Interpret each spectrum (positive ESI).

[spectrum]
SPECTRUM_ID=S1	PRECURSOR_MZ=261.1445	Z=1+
picco 86.0965 int. 100 C5H12N+ (C6H9NO5 lost)
picco 132.1019 int. 60 C6H14NO2+ (C5H7NO3 lost)
picco 84.0445 int. 47 C4H6NO+ (C7H15NO4 lost)
picco 197.1288 int. 41 C10H17N2O2+ (CH2O2 + H2O lost)
picco 243.1336 int. 19 C11H19N2O4+ (H2O lost)
picco 102.0550 int. 11 C4H8NO2+ (C7H13NO3 lost)
picco 84.0808 int. 10 C5H10N+ (C6H11NO5 lost)
picco 198.1123 int. 10 C10H16NO3+ (CH5NO2 lost)
picco 129.1021 int. 9 C6H13N2O+ (C5H8O4 lost)
picco 130.0499 int. 8 C5H8NO3+ (C6H13NO2 lost)
picco 218.9834 int. 7
picco 244.1185 int. 7 C11H18NO5+ (NH3 lost)
picco 129.0656 int. 5 C5H9N2O2+ (C6H12O3 lost)
picco 114.0664 int. 5
picco 217.0644 int. 5
picco 233.0105 int. 4
picco 219.9847 int. 4
picco 130.0865 int. 4
picco 197.8267 int. 4
picco 147.1133 int. 3
Assignment: Likely formula C11H20N2O5 ([M+H]+, ion C11H21N2O5+). Likely class: Carboxylic acids and derivatives. tR 48 s.
Ranked candidates for C11H20N2O5 [M+H]+: 50% Glu-Leu, CC(C)CC(NC(=O)C(N)CCC(=O)O)C(=O)O | 4% glutamylisoleucine, CCC(C)C(NC(=O)C(N)CCC(=O)O)C(=O)O | 46% not listed

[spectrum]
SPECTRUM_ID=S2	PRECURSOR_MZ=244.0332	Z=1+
picco 198.9752 int. 100 C8H8BrO+ (C2H7N lost)
picco 244.0332 int. 49 precursor
picco 120.0570 int. 22 C8H8O+•
picco 84.0809 int. 14 C5H10N+ (C5H5BrO lost)
picco 220.9812 int. 9
picco 70.0654 int. 8 C4H8N+ (C6H7BrO lost)
picco 86.0965 int. 4 C5H12N+ (C5H3BrO lost)
picco 114.0661 int. 4
picco 129.1022 int. 4
picco 84.0446 int. 3
picco 147.1126 int. 3
Assignment: Likely formula C10H14BrNO ([M+H]+, ion C10H15BrNO+). tR 49 s.
Ranked candidates for C10H14BrNO [M+H]+: 12% 2-bromo-4-[2-(dimethylamino)ethyl]phenol, CN(C)CCc1ccc(O)c(Br)c1 (in silico) | 88% not listed

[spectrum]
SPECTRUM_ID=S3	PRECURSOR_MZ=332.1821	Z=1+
picco 86.0965 int. 100 C5H12N+
picco 187.1076 int. 32 C8H15N2O3+ (C6H11NO3 lost)
picco 199.1804 int. 24 C11H23N2O+ (C3H3NO5 lost)
picco 72.0810 int. 22 C4H10N+
picco 185.1646 int. 21 C10H21N2O+ (C4H5NO5 lost)
picco 132.1019 int. 13 C6H14NO2+
picco 227.1757 int. 7 C12H23N2O2+ (C2H3NO4 lost)
picco 173.0918 int. 6 C7H13N2O3+ (C7H13NO3 lost)
picco 155.0816 int. 5 C7H11N2O2+ (C7H15NO4 lost)
picco 127.0867 int. 4 C6H11N2O+
picco 201.1231 int. 4 C9H17N2O3+ (C5H9NO3 lost)
picco 213.1600 int. 4
picco 102.0551 int. 4
picco 142.0862 int. 4
picco 219.1352 int. 4
picco 183.0762 int. 3
picco 215.1027 int. 3
Assignment: Likely formula C14H25N3O6 ([M+H]+, ion C14H26N3O6+). tR 53 s.

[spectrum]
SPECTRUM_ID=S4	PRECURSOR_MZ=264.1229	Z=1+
picco 128.0705 int. 100 C6H10NO2+ (C8H8O2 lost)
picco 264.1238 int. 18 precursor
picco 100.0756 int. 17 C5H10NO+ (C9H8O3 lost)
picco 218.1176 int. 10 C13H16NO2+ (CH2O2 lost)
picco 86.0964 int. 6 C5H12N+ (C9H6O4 lost)
picco 70.0655 int. 4
Assignment: Likely formula C14H17NO4 ([M+H]+, ion C14H18NO4+). Likely class: Carboxylic acids and derivatives. tR 60 s.
Ranked candidates for C14H17NO4 [M+H]+: 31% O=C(CCN1CCCC1C(=O)O)c1ccccc1O | 3% O=C(O)C(CN1CCCC1C(=O)O)c1ccccc1 (in silico) | 66% not listed

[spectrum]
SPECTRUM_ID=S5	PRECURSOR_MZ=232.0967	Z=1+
picco 186.0912 int. 100 C12H12NO+ (CH2O2 lost)
picco 232.0969 int. 100 precursor
picco 72.0810 int. 35
picco 159.0803 int. 27 C11H11O+ (C2H3NO2 lost)
picco 158.0601 int. 16 C10H8NO+ (C3H6O2 lost)
picco 73.0843 int. 12
picco 200.9731 int. 8
picco 70.0653 int. 6 C4H8N+ (C9H6O3 lost)
picco 204.1015 int. 6 C12H14NO2+ (CO lost)
picco 169.0644 int. 6 C12H9O+ (CH5NO2 lost)
picco 145.0646 int. 6 C10H9O+ (C3H5NO2 lost)
picco 86.0968 int. 5
picco 158.0923 int. 4
picco 100.0506 int. 3
picco 87.0998 int. 3
picco 131.0854 int. 3
picco 132.0568 int. 3
picco 116.0703 int. 3
picco 136.0617 int. 3
picco 175.1187 int. 3
picco 160.0755 int. 3
Assignment: Ion formula C13H14NO3+; adduct and structure open. tR 62 s.

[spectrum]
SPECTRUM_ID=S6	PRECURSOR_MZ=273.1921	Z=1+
picco 114.0662 int. 100 C4H8N3O+ (C8H17NO2 lost)
picco 273.1923 int. 97 precursor
picco 182.1175 int. 80 C10H16NO2+ (C2H9N3O lost)
picco 60.0560 int. 75
picco 105.0033 int. 37
picco 206.1287 int. 35 C11H16N3O+ (CH9NO2 lost)
picco 256.0454 int. 35
picco 111.0804 int. 33 C7H11O+ (C5H14N4O2 lost)
picco 230.0661 int. 24
picco 224.1392 int. 23 C11H18N3O2+ (CH7NO lost)
picco 132.0807 int. 23 C9H10N+ (C3H15N3O3 lost)
picco 93.0699 int. 17 C7H9+ (C5H16N4O3 lost)
picco 214.1436 int. 12 C11H20NO3+ (CH5N3 lost)
picco 123.0136 int. 12
picco 202.0709 int. 11
picco 124.0759 int. 9 C7H10NO+ (C5H15N3O2 lost)
picco 144.0809 int. 9 C10H10N+ (C2H15N3O3 lost)
picco 256.1658 int. 9 C12H22N3O3+ (NH3 lost)
picco 128.1070 int. 8 C7H14NO+ (C5H11N3O2 lost)
picco 220.0821 int. 7
picco 86.9925 int. 7
picco 72.0447 int. 7 C3H6NO+
picco 130.0651 int. 6 C9H8N+ (C3H17N3O3 lost)
picco 110.0965 int. 5 C7H12N+ (C5H13N3O3 lost)
picco 160.1333 int. 5 C8H18NO2+ (C4H7N3O lost)
picco 70.0653 int. 4 C4H8N+
picco 228.0513 int. 4
picco 84.0446 int. 4
Assignment: Tentative composition C12H25N4O3+. tR 63 s.

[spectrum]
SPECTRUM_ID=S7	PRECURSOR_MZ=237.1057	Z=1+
picco 131.0729 int. 100 C9H9N+•
picco 173.1073 int. 49 C11H13N2+ (CH4OS lost)
picco 166.0862 int. 22
picco 120.0808 int. 20 C8H10N+ (C4H7NOS lost)
picco 130.0650 int. 10 C9H8N+ (C3H9NOS lost)
picco 237.1028 int. 8 precursor
picco 102.0220 int. 7
picco 174.1142 int. 7
picco 153.0408 int. 6
picco 176.0529 int. 5 C10H10NS+ (C2H7NO lost)
picco 106.0732 int. 4
picco 105.0698 int. 4
Assignment: Level 4: C12H16N2OS | [M+H]+. tR 69 s.

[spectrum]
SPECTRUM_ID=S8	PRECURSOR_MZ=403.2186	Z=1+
picco 72.0811 int. 100 C4H10N+
picco 86.0966 int. 79 C5H12N+
picco 129.1019 int. 27 C6H13N2O+
picco 171.1127 int. 23 C8H15N2O2+
picco 157.0973 int. 22 C7H13N2O2+
picco 233.1130 int. 15 C9H17N2O5+ (C8H14N2O2 lost)
picco 199.1800 int. 14 C11H23N2O+
picco 74.0601 int. 8 C3H8NO+
picco 270.1802 int. 6 C13H24N3O3+ (C4H7NO4 lost)
picco 143.1173 int. 6 C7H15N2O+
picco 177.0877 int. 6 C6H13N2O4+
picco 281.9571 int. 6
picco 134.0438 int. 5
picco 162.9935 int. 5
picco 55.0546 int. 5 C4H7+
Assignment: Likely formula C17H30N4O7 ([M+H]+, ion C17H31N4O7+). tR 69 s.
Ranked candidates for C17H30N4O7 [M+H]+: 7% CC(C)CC(NC(=O)CN)C(=O)NC(C(=O)NC(CC(=O)O)C(=O)O)C(C)C (in silico) | 4% CCC(C)C(NC(=O)CN)C(=O)NC(C(=O)NC(CC(=O)O)C(=O)O)C(C)C (in silico) | 89% not listed

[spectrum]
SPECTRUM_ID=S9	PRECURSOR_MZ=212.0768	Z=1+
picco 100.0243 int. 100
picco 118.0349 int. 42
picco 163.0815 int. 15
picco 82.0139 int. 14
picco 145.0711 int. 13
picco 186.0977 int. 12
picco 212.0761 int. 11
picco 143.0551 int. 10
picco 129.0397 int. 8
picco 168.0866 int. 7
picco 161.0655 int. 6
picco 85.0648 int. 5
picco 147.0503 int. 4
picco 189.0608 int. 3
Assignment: Not annotated. tR 70 s.

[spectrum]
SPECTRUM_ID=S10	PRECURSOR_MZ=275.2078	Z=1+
picco 275.2077 int. 100 precursor
picco 114.0662 int. 98 C4H8N3O+ (C8H19NO2 lost)
picco 60.0561 int. 74
picco 184.1331 int. 58 C10H18NO2+ (C2H9N3O lost)
picco 166.1226 int. 43 C10H16NO+ (C2H11N3O2 lost)
picco 95.0855 int. 32 C7H11+ (C5H16N4O3 lost)
picco 208.1444 int. 18 C11H18N3O+ (CH9NO2 lost)
picco 198.1487 int. 13 C11H20NO2+ (CH7N3O lost)
picco 72.0447 int. 11 C3H6NO+
picco 226.1549 int. 11 C11H20N3O2+ (CH7NO lost)
picco 216.1595 int. 10 C11H22NO3+ (CH5N3 lost)
picco 112.1121 int. 10 C7H14N+ (C5H13N3O3 lost)
picco 113.0961 int. 7 C7H13O+ (C5H14N4O2 lost)
picco 84.0444 int. 6 C4H6NO+ (C8H21N3O2 lost)
picco 258.1811 int. 5 C12H24N3O3+ (NH3 lost)
picco 130.1226 int. 4
picco 138.0660 int. 4
picco 240.1707 int. 3
picco 55.0183 int. 3
picco 162.1488 int. 3
Assignment: Best formula C12H26N4O3 as [M+H]+; not identified further. tR 71 s.

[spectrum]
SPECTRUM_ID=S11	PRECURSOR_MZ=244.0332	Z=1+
picco 198.9751 int. 100 C8H8BrO+ (C2H7N lost)
picco 244.0331 int. 50 precursor
picco 120.0569 int. 23 C8H8O+•
Assignment: Ion formula C10H15BrNO+; adduct and structure open. tR 71 s.

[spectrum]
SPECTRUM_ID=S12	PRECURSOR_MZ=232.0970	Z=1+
picco 232.0970 int. 100 precursor
picco 186.0914 int. 86 C12H12NO+ (CH2O2 lost)
picco 72.0811 int. 64
picco 73.0845 int. 32
picco 159.0803 int. 26 C11H11O+ (C2H3NO2 lost)
picco 158.0608 int. 16 C10H8NO+ (C3H6O2 lost)
picco 70.0654 int. 11 C4H8N+ (C9H6O3 lost)
picco 200.9731 int. 10
picco 152.9914 int. 8
picco 204.1014 int. 6 C12H14NO2+ (CO lost)
picco 215.1138 int. 6
picco 169.0647 int. 6 C12H9O+ (CH5NO2 lost)
picco 158.0925 int. 6
picco 136.0623 int. 5
picco 60.0560 int. 5
picco 173.0919 int. 5
picco 88.0392 int. 5 C3H6NO2+ (C10H8O lost)
picco 116.0710 int. 5 C5H10NO2+ (C8H4O lost)
picco 115.0864 int. 4
picco 83.0606 int. 4
picco 175.1194 int. 4
picco 141.0703 int. 4 C11H9+ (C2H5NO3 lost)
picco 100.0504 int. 4
picco 104.9587 int. 4
picco 160.0757 int. 3
Assignment: Ion formula C13H14NO3+; adduct and structure open. tR 84 s.

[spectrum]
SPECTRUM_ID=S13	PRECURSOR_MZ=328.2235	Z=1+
picco 86.0965 int. 100 C5H12N+
picco 215.1392 int. 68 C10H19N2O3+ (C6H11NO lost)
picco 130.0501 int. 14 C5H8NO3+ (C11H22N2O lost)
picco 328.2240 int. 12 precursor
picco 72.0810 int. 6 C4H10N+
picco 178.0168 int. 5
picco 55.9727 int. 5
picco 73.9524 int. 5
Assignment: Ion formula C16H30N3O4+; adduct and structure open. tR 92 s.

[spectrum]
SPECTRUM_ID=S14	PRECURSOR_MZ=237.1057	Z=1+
picco 131.0730 int. 100 C9H9N+•
picco 173.1074 int. 36 C11H13N2+ (CH4OS lost)
picco 120.0812 int. 17 C8H10N+ (C4H7NOS lost)
picco 105.0699 int. 9 C8H9+ (C4H8N2OS lost)
picco 130.0652 int. 7 C9H8N+ (C3H9NOS lost)
picco 174.1152 int. 7
picco 191.1178 int. 6 C11H15N2O+ (CH2S lost)
picco 146.0603 int. 5 C9H8NO+ (C3H9NS lost)
picco 122.0972 int. 4
picco 146.0302 int. 3
picco 166.0859 int. 3
Assignment: Ion C12H17N2OS+; neutral C12H16N2OS, RDBE 6; structure open. tR 92 s.

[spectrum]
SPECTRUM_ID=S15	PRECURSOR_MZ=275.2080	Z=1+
picco 114.0662 int. 100 C4H8N3O+ (C8H19NO2 lost)
picco 275.2077 int. 98 precursor
picco 60.0561 int. 73
picco 184.1331 int. 52 C10H18NO2+ (C2H9N3O lost)
picco 166.1226 int. 50 C10H16NO+ (C2H11N3O2 lost)
picco 95.0855 int. 32 C7H11+ (C5H16N4O3 lost)
picco 208.1443 int. 21 C11H18N3O+ (CH9NO2 lost)
picco 112.1121 int. 17 C7H14N+ (C5H13N3O3 lost)
picco 198.1485 int. 14 C11H20NO2+ (CH7N3O lost)
picco 216.1599 int. 12 C11H22NO3+ (CH5N3 lost)
picco 72.0447 int. 11 C3H6NO+
picco 226.1549 int. 8 C11H20N3O2+ (CH7NO lost)
picco 112.0757 int. 7 C6H10NO+ (C6H17N3O2 lost)
picco 113.0963 int. 6 C7H13O+ (C5H14N4O2 lost)
picco 84.0445 int. 6 C4H6NO+ (C8H21N3O2 lost)
picco 162.1488 int. 6 C8H20NO2+ (C4H7N3O lost)
picco 138.0663 int. 4 C6H8N3O+ (C6H19NO2 lost)
picco 55.0184 int. 4
picco 240.1706 int. 4
picco 258.1815 int. 4
picco 130.1225 int. 3
Assignment: Level 4: C12H27N4O3+. tR 94 s.

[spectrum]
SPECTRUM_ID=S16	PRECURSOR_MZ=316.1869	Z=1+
picco 86.0965 int. 100 C5H12N+
picco 72.0811 int. 39 C4H10N+
picco 199.1799 int. 35 C11H23N2O+ (C3H3NO4 lost)
picco 216.1232 int. 33 C10H18NO4+ (C4H8N2O lost)
picco 171.1492 int. 20 C9H19N2O+ (C5H7NO4 lost)
picco 70.0654 int. 16 C4H8N+
picco 199.1437 int. 15 C10H19N2O2+ (C4H7NO3 lost)
picco 116.0706 int. 14 C5H10NO2+
picco 227.1759 int. 13 C12H23N2O2+ (C2H3NO3 lost)
picco 176.0914 int. 11 C7H14NO4+ (C7H12N2O lost)
picco 173.1290 int. 10 C8H17N2O2+ (C6H9NO3 lost)
picco 203.1383 int. 7 C9H19N2O3+ (C5H7NO2 lost)
picco 199.1644 int. 5
picco 157.0970 int. 5 C7H13N2O2+ (C7H13NO3 lost)
picco 159.0653 int. 5 C7H11O4+ (C7H15N3O lost)
picco 313.0621 int. 4
picco 217.1570 int. 4
picco 222.8762 int. 4
picco 172.1036 int. 4
picco 115.0389 int. 4 C5H7O3+
picco 83.9996 int. 4
picco 105.9206 int. 4
picco 122.0487 int. 4
Assignment: Likely formula C14H25N3O5 ([M+H]+, ion C14H26N3O5+). tR 101 s.

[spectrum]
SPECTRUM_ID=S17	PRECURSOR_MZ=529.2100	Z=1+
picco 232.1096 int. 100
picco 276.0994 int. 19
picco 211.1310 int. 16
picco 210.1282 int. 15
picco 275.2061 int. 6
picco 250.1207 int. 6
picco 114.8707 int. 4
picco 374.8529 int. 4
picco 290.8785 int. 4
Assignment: Unassigned. tR 108 s.

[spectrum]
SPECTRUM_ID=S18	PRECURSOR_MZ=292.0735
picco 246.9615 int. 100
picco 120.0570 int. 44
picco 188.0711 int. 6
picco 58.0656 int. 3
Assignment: Not annotated. tR 112 s.

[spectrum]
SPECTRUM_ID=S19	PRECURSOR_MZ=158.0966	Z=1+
picco 158.0965 int. 100 precursor
picco 143.0730 int. 31 C10H9N+•
picco 130.0651 int. 18 C9H8N+ (C2H4 lost)
picco 125.0026 int. 6
picco 146.9610 int. 6
picco 128.9506 int. 5
picco 55.9349 int. 5
picco 135.9454 int. 4
picco 131.0855 int. 2 C10H11+ (HCN lost)
picco 90.9479 int. 2
picco 97.0076 int. 2
picco 117.0575 int. 2
picco 65.9297 int. 2
Assignment: Ion formula C11H12N+; adduct and structure open. Possibly formed in the source. tR 113 s.

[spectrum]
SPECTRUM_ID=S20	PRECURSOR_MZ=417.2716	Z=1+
picco 86.0965 int. 100 C5H12N+
picco 72.0811 int. 84 C4H10N+
picco 171.1494 int. 39 C9H19N2O+
picco 199.1451 int. 31
picco 219.1335 int. 27 C9H19N2O4+ (C10H18N2O2 lost)
picco 213.1597 int. 13 C11H21N2O2+
picco 70.0654 int. 13 C4H8N+
picco 171.1123 int. 11 C8H15N2O2+
picco 185.1638 int. 10 C10H21N2O+
picco 229.1176 int. 9 C10H17N2O4+ (C9H20N2O2 lost)
picco 199.1796 int. 8 C11H23N2O+
picco 205.1171 int. 8
Assignment: Likely formula C19H36N4O6 ([M+H]+, ion C19H37N4O6+). Likely class: Polypeptides. tR 114 s.
Ranked candidates for C19H36N4O6 [M+H]+: 8% CCC(C)C(NC(=O)C(NC(=O)C(N)C(C)C)C(C)C)C(=O)NC(CO)C(=O)O (in silico) | 3% CC(C)CC(NC(=O)C(NC(=O)C(N)C(C)C)C(C)C)C(=O)NC(CO)C(=O)O (in silico) | 89% not listed

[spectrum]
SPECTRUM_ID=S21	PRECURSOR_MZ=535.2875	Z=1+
picco 120.0809 int. 100 C8H10N+
picco 204.1346 int. 23 C8H18N3O3+
picco 84.0810 int. 20 C5H10N+
picco 261.1230 int. 20 C14H17N2O3+
picco 129.1023 int. 19 C6H13N2O+
picco 535.2864 int. 16 precursor
picco 147.1127 int. 13 C6H15N2O2+
picco 275.1710 int. 12 C11H23N4O4+
picco 130.0861 int. 11 C6H12NO2+
picco 332.1605 int. 8 C17H22N3O4+
picco 191.1177 int. 7 C11H15N2O+
picco 308.3601 int. 4
picco 388.7824 int. 4
picco 243.9135 int. 4
picco 518.3443 int. 3
picco 310.2394 int. 3
picco 290.8419 int. 3
picco 225.7639 int. 3
Assignment: Likely formula C25H38N6O7 ([M+H]+, ion C25H39N6O7+). Likely class: Polypeptides. tR 124 s.
Ranked candidates for C25H38N6O7 [M+H]+: 20% CC(=O)NC(C)C(=O)NC(Cc1ccccc1)C(=O)NC(C)C(=O)NCC(=O)NC(CCCCN)C(=O)O (in silico) | 80% not listed

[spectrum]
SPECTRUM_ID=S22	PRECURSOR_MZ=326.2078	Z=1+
picco 70.0655 int. 100 C4H8N+
picco 183.1492 int. 84 C10H19N2O+ (C6H9NO3 lost)
picco 211.1442 int. 36 C11H19N2O2+ (C5H9NO2 lost)
picco 116.0707 int. 29 C5H10NO2+
picco 86.0965 int. 8 C5H12N+
picco 229.1545 int. 6 C11H21N2O3+ (C5H7NO lost)
picco 326.2046 int. 4 precursor
Assignment: Likely formula C16H27N3O4 ([M+H]+, ion C16H28N3O4+). Likely class: Carboxylic acids and derivatives. tR 128 s.
Ranked candidates for C16H27N3O4 [M+H]+: 21% Pro-Leu-Pro, CC(C)CC(NC(=O)C1CCCN1)C(=O)N1CCCC1C(=O)O | 18% Pro-Ile-Pro, CCC(C)C(NC(=O)C1CCCN1)C(=O)N1CCCC1C(=O)O | 61% not listed

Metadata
Source given for the study: environmental samples
MS platform: Q Exactive
Method: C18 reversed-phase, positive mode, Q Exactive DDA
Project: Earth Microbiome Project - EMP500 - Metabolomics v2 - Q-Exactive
